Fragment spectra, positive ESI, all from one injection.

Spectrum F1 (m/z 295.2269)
above 20% of base peak: [151.1103 [C10H15O+ loss of C8H16O2]; 171.1020; 277.2142 [C18H29O2+ loss of H2O]; 295.2264 [C18H31O3+ precursor]]
5-20%: [97.0981; 99.0807 [C6H11O+ loss of C12H20O2]; 105.0692 [C8H9+ loss of C10H22O3]; 107.0843 [C8H11+ loss of C10H20O3]; 109.0984; 121.0985; 125.0941; 133.0992; 147.1226; 149.1299; 157.0989; 161.1371; 165.1276 [C11H17O+ loss of C7H14O2]; 179.1437; 189.1124; 259.2035 [C18H27O+ loss of 2 H2O]; 278.2181; 293.2097]
Assignment: Ion formula C18H31O3+; adduct and structure open. It comes off at 239 s.

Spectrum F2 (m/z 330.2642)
above 20% of base peak: [130.1224 [C7H16NO+]; 330.2621 [C18H36NO4+ precursor]]
5-20%: [93.0697 [C7H9+]; 95.0838; 121.1032; 133.0995; 141.0688 [C11H9+ loss of C7H27NO4]; 144.1415; 155.1115; 159.1222; 184.1364; 257.0641; 259.2066; 293.2134; 295.2293; 311.1281; 312.2545]
below 5%: [150.0936; 154.0644; 156.0810; 275.1634; 280.2230]
Assignment: Ion formula C18H36NO4+; adduct and structure open. It comes off at 226 s.

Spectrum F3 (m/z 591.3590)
above 20% of base peak: [89.0588 [C4H9O2+ (piece *CCOCCO)]; 133.0860 [C6H13O3+ (piece *CCOCCOCCO)]; 177.1111 [C8H17O4+ (piece *CCOCCOCCOCCO)]; 591.3591 [C26H55O14+ precursor]]
5-20%: [87.0424; 131.0704 [C6H11O3+]; 175.0979; 221.1394; 265.1630 [C12H25O6+ (piece *CCOCCOCCOCCOCCOCCO)]; 309.1917; 353.2130; 547.3350; 569.0595]
below 5%: [90.0633; 134.0895; 178.1152; 181.0491 [C9H9O4+]; 266.1646; 267.1559; 371.2252 [C16H35O9+ (piece *OCCOCCOCCOCCOCCOCCOCCOCCO)]; 397.2422 [C18H37O9+ (piece *CCOCCOCCOCCOCCOCCOCCOCCOCCO)]; 503.3082]
Assignment: Best structure, with high confidence: HO-PEG13-OH, OCCOCCOCCOCCOCCOCCOCCOCCOCCOCCOCCOCCOCCO (C26H54O14, [M+H]+). Likely class: Organooxygen compounds. It comes off at 167 s.
Ranked candidates for C26H54O14 [M+H]+: HO-PEG13-OH, OCCOCCOCCOCCOCCOCCOCCOCCOCCOCCOCCOCCOCCO (0.91) | other (0.09)

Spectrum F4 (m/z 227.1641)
above 20% of base peak: [109.1006 [C8H13+ loss of C5H10O3]; 123.0793 [C8H11O+ loss of C5H12O2]; 127.1119 [C8H15O+ loss of C5H8O2]; 149.1313 [C11H17+ loss of C2H6O3]; 151.1101; 185.0544; 191.1441; 194.0574; 203.0671; 209.1534 [C13H21O2+ loss of H2O]; 227.1640 [C13H23O3+ precursor]]
5-20%: [107.0837; 110.1070; 121.0999 [C9H13+ loss of C4H10O3]; 133.0984; 137.0950 [C9H13O+ loss of C4H10O2]; 167.0435; 167.1416 [C11H19O+ loss of C2H4O2]; 169.1218 [C10H17O2+ loss of C3H6O]; 173.1319 [C13H17+ loss of 3 H2O]; 208.1333; 210.1534]
Assignment: Likely formula C13H22O3 ([M+H]+, ion C13H23O3+). It comes off at 166 s.

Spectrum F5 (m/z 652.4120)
above 20% of base peak: [89.0577; 133.0855 [C6H13O3+]; 635.3842 [C28H59O15+ loss of NH3]; 652.4120 [C28H62NO15+ precursor]]
5-20%: [177.1134 [C11H15NO+•]; 237.0933; 311.1295; 636.3883]
below 5%: [87.0419; 134.0904; 175.0941; 178.1207; 211.0784; 219.0773; 221.1396 [C13H19NO2+•]; 241.0935; 293.1170 [C19H17O3+]; 309.1887 [C14H29O7+]; 353.1854; 395.2234; 591.3585 [C26H55O14+ loss of C2H7NO]; 637.3724]
Assignment: Ion formula C28H62NO15+; adduct and structure open. Likely class: Organooxygen compounds. It comes off at 172 s.

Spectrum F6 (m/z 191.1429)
above 20% of base peak: [133.1000 [C10H13+ loss of C3H6O]; 137.0961 [C9H13O+ loss of C4H6]; 191.1426 [C13H19O+ precursor]]
5-20%: [107.0835; 109.0987; 134.1025; 149.1317 [C11H17+ loss of C2H2O]; 173.1338]
below 5%: [121.1013 [C9H13+ loss of C4H6O]; 122.0727; 163.1478]
Assignment: Ion formula C13H19O+; adduct and structure open. It comes off at 203 s.
Ranked candidates: CC1=CC(=O)CC(C)(C)C1C=CC(C)O as [M+H-H2O]+ (0.08) | 4-(2,6,6-Trimethylcyclohexa-1,3-dienyl)but-3-en-2-one, CC(=O)C=CC1=C(C)C=CCC1(C)C as [M+H]+ (0.05) | CC(=O)C=CC1C(C)=CCC(O)C1(C)C as [M+H-H2O]+ (0.04) | Megastigmatrienone, C=CC=CC1C(C)=CC(=O)CC1(C)C as [M+H]+ (0.03) | other (0.80)

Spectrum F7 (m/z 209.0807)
above 20% of base peak: [177.0545 [C10H9O3+ loss of CH4O]; 191.0685 [C11H11O3+ loss of H2O]; 209.0806 [C11H13O4+ precursor]]
5-20%: [145.0257; 147.0421; 149.0570]
below 5%: [105.0336 [C7H5O+ loss of C4H8O3]; 121.0985; 131.0433; 133.0283 [C8H5O2+ loss of C3H8O2]; 135.0404; 139.0740 [C8H11O2+ loss of C3H2O2]; 148.0492; 150.0671 [C9H10O2+•]; 153.0518; 167.0412; 176.0489; 178.0619 [C10H10O3+•]; 181.0863; 189.0770; 192.0793; 199.0632]
Assignment: Ion formula C11H13O4+; adduct and structure open. It comes off at 171 s.

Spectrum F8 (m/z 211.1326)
above 20% of base peak: [193.1222 [C12H17O2+ loss of H2O]; 211.1332 [C12H19O3+ precursor]]
5-20%: [81.0318; 83.0855 [C6H11+ loss of C6H8O3]; 95.0480 [C6H7O+ loss of C6H12O2]; 97.0974; 111.0798 [C7H11O+ loss of C5H8O2]; 133.0998 [C10H13+ loss of C2H6O3]; 147.1185; 175.1087; 178.0771]
below 5%: [79.0607; 83.0452; 93.0677; 105.0690 [C8H9+ loss of C4H10O3]; 111.1143; 119.0831; 121.1021; 157.0984; 165.1261 [C11H17O+ loss of CH2O2]; 193.1575; 194.1299]
Assignment: Ion formula C12H19O3+; adduct and structure open. It comes off at 257 s.

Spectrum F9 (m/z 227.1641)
above 20% of base peak: [109.1004 [C8H13+ loss of C5H10O3]; 125.0947 [C8H13O+ loss of C5H10O2]; 127.1104 [C8H15O+ loss of C5H8O2]; 151.1103 [C10H15O+ loss of C3H8O2]; 209.1536 [C13H21O2+ loss of H2O]; 227.1628 [C13H23O3+ precursor]]
5-20%: [85.0664; 99.0452; 107.0847 [C8H11+ loss of C5H12O3]; 123.0790 [C8H11O+ loss of C5H12O2]; 127.0763; 133.0991; 137.0955 [C9H13O+ loss of C4H10O2]; 149.1309 [C11H17+ loss of C2H6O3]; 152.1164; 167.0686; 167.1409; 173.1337; 191.1411; 194.0600; 203.0639; 208.1340]
Assignment: Likely formula C13H22O3 ([M+H]+, ion C13H23O3+). It comes off at 167 s.

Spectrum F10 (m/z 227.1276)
above 20% of base peak: [163.1104 [C11H15O+ loss of CH2O2 + H2O]; 209.1174; 227.1279 [C12H19O4+ precursor]]
5-20%: [79.0540 [C6H7+ loss of C6H12O4]; 107.0471; 109.1003 [C8H13+ loss of C4H6O4]; 135.1160 [C10H15+ loss of C2H4O4]; 181.1219 [C11H17O2+ loss of CH2O2]; 210.1170]
below 5%: [91.0577; 93.0705; 95.0857 [C7H11+ loss of C5H8O4]; 107.0791; 121.0616; 121.0980; 125.0307; 127.1152; 153.1277; 164.1166; 173.0917; 217.0228; 217.0752]
Assignment: Ion formula C12H19O4+; adduct and structure open. It comes off at 209 s.

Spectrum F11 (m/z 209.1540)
above 20% of base peak: [165.1273 [C11H17O+ loss of C2H4O]; 209.1536 [C13H21O2+ precursor]]
5-20%: [149.1321 [C11H17+ loss of C2H4O2]; 151.1109 [C10H15O+ loss of C3H6O]; 166.1319; 191.1416 [C13H19O+ loss of H2O]]
below 5%: [99.0420; 107.0865; 109.0622; 109.0990; 111.0808 [C7H11O+ loss of C6H10O]; 119.0852; 121.0638; 121.1014 [C9H13+ loss of C4H8O2]; 123.0822; 127.0757 [C7H11O2+ loss of C6H10]; 145.0986; 149.0945 [C10H13O+ loss of C3H8O]; 150.0976; 163.1452; 165.0159; 195.0467]
Assignment: Ion formula C13H21O2+; adduct and structure open. It comes off at 199 s.

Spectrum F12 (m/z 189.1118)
above 20% of base peak: [97.1011 [C7H13+ loss of C2H4O4]; 125.0953 [C8H13O+ loss of CH2O2 + H2O]; 171.1016 [C9H15O3+ loss of H2O]; 189.1120 [C9H17O4+ precursor]]
5-20%: [83.0844 [C6H11+ loss of C3H6O4]; 135.0790 [C9H11O+ loss of 3 H2O]]
below 5%: [81.0714; 91.0502; 101.0932; 107.0853 [C8H11+ loss of CH6O4]; 111.0826; 113.9604; 126.1003; 143.1057 [C8H15O2+ loss of CH2O2]; 147.0447; 153.0928; 171.1496; 172.1030]
Assignment: [M+H]+ of Azelaic acid (C9H16O4); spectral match. O=C(O)CCCCCCCC(=O)O. Class: Lipids and lipid-like molecules / Fatty Acyls. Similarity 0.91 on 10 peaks. It comes off at 174 s.

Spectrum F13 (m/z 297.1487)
above 20% of base peak: [211.0753 [C14H11O2+ loss of C5H10O]; 225.0913; 279.1373 [C19H19O2+ loss of H2O]; 280.1429]
5-20%: [107.0487 [C7H7O+ loss of C12H14O2]; 131.0488 [C9H7O+ loss of C10H14O2]; 132.0577; 133.0676; 147.0775; 161.0959 [C11H13O+ loss of C8H8O2]; 162.1018; 199.0749 [C13H11O2+ loss of C6H10O]; 212.0749; 226.0968; 237.0912; 241.0854 [C15H13O3+ loss of C4H8]; 277.1611; 295.1588]
below 5%: [95.0861; 117.0712; 143.0888; 194.0755]
Assignment: Likely formula C19H20O3 ([M+H]+, ion C19H21O3+). It comes off at 196 s.
Ranked candidates for C19H20O3 [M+H]+: Acerogenin L, O=C1CCCCc2ccc(cc2)Oc2cc(ccc2O)CC1 (0.11) | Oc1ccc2cc1Oc1ccc(cc1)CCC(O)CCC=C2 (in silico) (0.05) | other (0.84)

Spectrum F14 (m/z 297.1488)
above 20% of base peak: [99.0797 [C6H11O+ loss of C13H10O2]; 237.0904 [C16H13O2+ loss of C3H8O]; 279.1379 [C19H19O2+ loss of H2O]; 297.1478 [C19H21O3+ precursor]]
5-20%: [195.0801 [C14H11O+ loss of C5H10O2]; 197.0591 [C13H9O2+ loss of C6H12O]; 199.0740 [C13H11O2+ loss of C6H10O]; 211.0737 [C14H11O2+ loss of C5H10O]; 213.0797; 218.0795; 219.0821; 223.0774; 238.0936; 261.1313; 280.1413]
below 5%: [137.0945 [C9H13O+ loss of C10H8O2]; 194.0730; 200.0599; 204.0923; 215.1292; 221.0994; 225.0907 [C15H13O2+ loss of C4H8O]]
Assignment: Likely formula C19H20O3 ([M+H]+, ion C19H21O3+). It comes off at 221 s.

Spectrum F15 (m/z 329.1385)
above 20% of base peak: [211.0760; 237.0904 [C16H13O2+ loss of C3H8O3]; 241.0857 [C15H13O3+ loss of C4H8O2]; 275.1072; 293.1175; 311.1271 [C19H19O4+ loss of H2O]; 312.1307]
5-20%: [165.0692 [C13H9+ loss of C6H12O5]; 181.0685; 183.0788 [C13H11O+ loss of C6H10O4]; 189.0708; 199.0740 [C13H11O2+ loss of C6H10O3]; 209.0965; 219.0798 [C16H11O+ loss of C3H10O4]; 223.0766; 225.0919; 238.0948; 249.0911; 251.1061 [C17H15O2+ loss of C2H6O3]; 257.0968; 265.1207 [C18H17O2+ loss of CH2O2 + H2O]; 294.1218]
Assignment: Likely formula C19H20O5 ([M+H]+, ion C19H21O5+). It comes off at 173 s.

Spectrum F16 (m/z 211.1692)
above 20% of base peak: [109.1007 [C8H13+ loss of C5H10O2]; 119.0847; 133.0997 [C10H13+ loss of C3H10O2]; 135.1158 [C10H15+ loss of C3H8O2]; 137.0955 [C9H13O+ loss of C4H10O]; 151.1105 [C10H15O+ loss of C3H8O]; 175.1473 [C13H19+ loss of 2 H2O]; 193.1572 [C13H21O+ loss of H2O]; 211.1692 [C13H23O2+ precursor]]
5-20%: [81.0687 [C6H9+ loss of C7H14O2]; 83.0478 [C5H7O+ loss of C8H16O]; 95.0844 [C7H11+ loss of C6H12O2]; 107.0851 [C8H11+ loss of C5H12O2]; 109.0634 [C7H9O+ loss of C6H14O]; 123.0807 [C8H11O+ loss of C5H12O]; 123.1170 [C9H15+ loss of C4H8O2]; 134.1044; 136.1215; 138.0993; 149.1324 [C11H17+ loss of C2H6O2]; 151.1470 [C11H19+ loss of C2H4O2]; 153.1246]
Assignment: Ion formula C13H23O2+; adduct and structure open. It comes off at 204 s.

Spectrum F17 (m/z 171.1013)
above 20% of base peak: [83.0846 [C6H11+ loss of C3H4O3]; 97.1002 [C7H13+ loss of C2H2O3]; 107.0847 [C8H11+ loss of CH2O2 + H2O]; 125.0955 [C8H13O+ loss of CH2O2]]
5-20%: [79.0540 [C6H7+ loss of C3H8O3]; 81.0688 [C6H9+ loss of C3H6O3]; 135.0807 [C9H11O+ loss of 2 H2O]; 171.1024 [C9H15O3+ precursor]]
below 5%: [83.0474; 93.0661; 98.1062; 101.0577; 101.0940; 111.0800; 126.0976; 143.1077; 153.0892]
Assignment: Ion formula C9H15O3+; adduct and structure open. It comes off at 175 s.

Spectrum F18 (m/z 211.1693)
above 20% of base peak: [95.0843 [C7H11+ loss of C6H12O2]; 109.1001 [C8H13+ loss of C5H10O2]; 119.0845; 135.1165 [C10H15+ loss of C3H8O2]; 137.0956 [C9H13O+ loss of C4H10O]; 151.1478 [C11H19+ loss of C2H4O2]; 175.1471 [C13H19+ loss of 2 H2O]; 193.1584 [C13H21O+ loss of H2O]; 211.1686 [C13H23O2+ precursor]]
5-20%: [81.0684; 83.0478; 83.0837; 107.0845 [C8H11+ loss of C5H12O2]; 110.1052; 121.1018; 123.0790 [C8H11O+ loss of C5H12O]; 123.1161 [C9H15+ loss of C4H8O2]; 133.1005 [C10H13+ loss of C3H10O2]; 149.1314 [C11H17+ loss of C2H6O2]; 151.1138; 153.1273 [C10H17O+ loss of C3H6O]; 165.1641]
Assignment: Ion formula C13H23O2+; adduct and structure open. It comes off at 206 s.

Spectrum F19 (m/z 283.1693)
above 20% of base peak: [107.0484 [C7H7O+ loss of C12H16O]; 189.1271 [C13H17O+ loss of C6H6O]; 283.1688 [C19H23O2+ precursor]]
5-20%: [108.0515; 133.0649 [C9H9O+ loss of C10H14O]; 147.0802 [C10H11O+ loss of C9H12O]]
below 5%: [190.1298]
Assignment: Ion formula C19H23O2+; adduct and structure open. It comes off at 251 s.
Ranked candidates for C19H24O3 [M+H-H2O]+: Centrolobol, Oc1ccc(CCCCC(O)CCc2ccc(O)cc2)cc1 (0.10) | other (0.90)

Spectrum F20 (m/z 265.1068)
above 20% of base peak: [145.0635 [C10H9O+ loss of C4H8O4]; 173.0594 [C11H9O2+ loss of C3H8O3]; 190.0625 [C11H10O3+•]; 205.0851 [C12H13O3+ loss of C2H4O2]; 217.0844 [C13H13O3+ loss of CH4O2]]
5-20%: [115.0557; 117.0668; 156.0564; 167.0738; 174.0635; 185.0659; 203.0721; 206.0873; 235.0978; 265.1071 [C14H17O5+ precursor]]
below 5%: [103.0503; 147.0407; 155.0600; 157.0583; 191.0662; 202.0632; 218.0876]
Assignment: Ion formula C14H17O5+; adduct and structure open. It comes off at 207 s.
